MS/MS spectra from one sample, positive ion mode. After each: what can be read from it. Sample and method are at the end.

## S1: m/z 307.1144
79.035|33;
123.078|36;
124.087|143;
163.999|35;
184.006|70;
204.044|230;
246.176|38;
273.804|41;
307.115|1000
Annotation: Not annotated. Elutes at 139 s.

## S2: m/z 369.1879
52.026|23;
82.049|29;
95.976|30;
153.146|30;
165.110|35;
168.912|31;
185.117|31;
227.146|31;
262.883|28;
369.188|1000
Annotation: No annotation. Elutes at 138 s.

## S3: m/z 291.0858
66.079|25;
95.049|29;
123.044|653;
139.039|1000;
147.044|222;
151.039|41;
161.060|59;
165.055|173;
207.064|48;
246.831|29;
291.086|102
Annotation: [M+H]+ of epicatechin (C15H14O6); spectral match. O1c2cc(O)cc(O)c2CC(O)C1c1ccc(O)c(O)c1 The isomer 3`,4,4`,5,7-Pentahydroxyflavan (Oc1cc(O)c2c(c1)OC(c1ccc(O)c(O)c1)CC2O) fits about as well. (Phenylpropanoids and polyketides / Flavonoids). Elutes at 143 s.
Assigned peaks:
- 123.044 = C7H7O2+ (C8H8O4 lost)
- 139.039 = C7H7O3+ (C8H8O3 lost)
- 147.044 = C9H7O2+ (C6H8O4 lost)
- 161.060 = C10H9O2+ (C5H6O4 lost)
- 165.055 = C9H9O3+ (C6H6O3 lost)
- 291.086 = C15H15O6+ precursor

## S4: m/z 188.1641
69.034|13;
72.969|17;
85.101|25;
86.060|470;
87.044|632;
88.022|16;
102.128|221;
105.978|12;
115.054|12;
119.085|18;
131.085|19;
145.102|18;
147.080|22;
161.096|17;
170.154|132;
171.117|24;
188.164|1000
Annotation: Ion C10H22NO2+, likely [M+H]+ of C10H21NO2; structure open. Class: Carboxylic acids and derivatives. Confidence 0.99. Elutes at 140 s.
Chance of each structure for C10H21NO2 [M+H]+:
- 48% 4-(hexylamino)butanoic acid, CCCCCCNCCCC(=O)O
- 52% not listed
Assigned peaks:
- 85.101 = C6H13+ (C4H9NO2 lost)
- 86.060 = C4H8NO+ (C6H14O lost)
- 87.044 = C4H7O2+ (C6H15N lost)
- 102.128 = C6H16N+ (C4H6O2 lost)
- 170.154 = C10H20NO+ (H2O lost)
- 188.164 = C10H22NO2+ precursor

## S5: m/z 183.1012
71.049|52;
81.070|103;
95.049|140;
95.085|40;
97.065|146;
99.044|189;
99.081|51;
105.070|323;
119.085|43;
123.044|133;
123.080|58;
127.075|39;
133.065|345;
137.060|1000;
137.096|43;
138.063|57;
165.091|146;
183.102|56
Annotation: Ion formula C10H15O3+; adduct and structure open. Confidence 1.00. Elutes at 139 s.
Assigned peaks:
- 71.049 = C4H7O+ (C6H8O2 lost)
- 81.070 = C6H9+ (C4H6O3 lost)
- 95.049 = C6H7O+ (C4H8O2 lost)
- 95.085 = C7H11+ (C3H4O3 lost)
- 97.065 = C6H9O+ (C4H6O2 lost)
- 99.044 = C5H7O2+ (C5H8O lost)
- 99.081 = C6H11O+ (C4H4O2 lost)
- 105.070 = C8H9+ (C2H6O3 lost)
- 119.085 = C9H11+ (CH2O2 + H2O lost)
- 123.044 = C7H7O2+ (C3H8O lost)
- 123.080 = C8H11O+ (C2H4O2 lost)
- 133.065 = C9H9O+ (CH6O2 lost)
- 137.060 = C8H9O2+ (C2H6O lost)
- 137.096 = C9H13O+ (CH2O2 lost)
- 165.091 = C10H13O2+ (H2O lost)
- 183.102 = C10H15O3+ precursor

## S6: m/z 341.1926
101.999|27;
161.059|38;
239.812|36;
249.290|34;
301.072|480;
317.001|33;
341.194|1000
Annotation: No confident match or formula. Elutes at 140 s.

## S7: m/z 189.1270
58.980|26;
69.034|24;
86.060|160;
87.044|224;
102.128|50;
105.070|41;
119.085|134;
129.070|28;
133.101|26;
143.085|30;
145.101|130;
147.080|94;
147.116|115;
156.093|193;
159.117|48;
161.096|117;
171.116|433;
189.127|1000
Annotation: Ion formula C13H17O+; adduct and structure open. Confidence 0.95. Elutes at 138 s.
Assigned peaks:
- 69.034 = C4H5O+ (C9H12 lost)
- 105.070 = C8H9+ (C5H8O lost)
- 119.085 = C9H11+ (C4H6O lost)
- 129.070 = C10H9+ (C3H8O lost)
- 133.101 = C10H13+ (C3H4O lost)
- 143.085 = C11H11+ (C2H6O lost)
- 145.101 = C11H13+ (C2H4O lost)
- 147.080 = C10H11O+ (C3H6 lost)
- 147.116 = C11H15+ (C2H2O lost)
- 156.093 = C12H12+•
- 159.117 = C12H15+ (CH2O lost)
- 161.096 = C11H13O+ (C2H4 lost)
- 171.116 = C13H15+ (H2O lost)
- 189.127 = C13H17O+ precursor

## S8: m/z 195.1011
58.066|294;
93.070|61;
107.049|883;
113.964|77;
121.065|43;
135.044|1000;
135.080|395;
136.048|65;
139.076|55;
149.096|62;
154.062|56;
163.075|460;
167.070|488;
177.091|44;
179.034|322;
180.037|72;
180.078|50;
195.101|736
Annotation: Ion formula C11H15O3+; adduct and structure open. Confidence 1.00. Elutes at 136 s.
Assigned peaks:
- 93.070 = C7H9+ (C4H6O3 lost)
- 107.049 = C7H7O+ (C4H8O2 lost)
- 121.065 = C8H9O+ (C3H6O2 lost)
- 135.044 = C8H7O2+ (C3H8O lost)
- 135.080 = C9H11O+ (C2H4O2 lost)
- 139.076 = C8H11O2+ (C3H4O lost)
- 149.096 = C10H13O+ (CH2O2 lost)
- 163.075 = C10H11O2+ (CH4O lost)
- 167.070 = C9H11O3+ (C2H4 lost)
- 177.091 = C11H13O2+ (H2O lost)
- 195.101 = C11H15O3+ precursor

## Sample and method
Sample origin: Homo sapiens
MS platform: Q Exactive
Preparation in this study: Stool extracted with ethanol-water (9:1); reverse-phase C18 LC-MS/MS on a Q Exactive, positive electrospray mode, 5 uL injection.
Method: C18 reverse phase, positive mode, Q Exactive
Extract: ethanol-water (9:1)
Time: visit 1
Treatment: sleep restriction/sleep loss
Material: stool
Study: ONR Primary - Stool
Keywords: metabolomics, GNPS, Humans, Sleep
MassIVE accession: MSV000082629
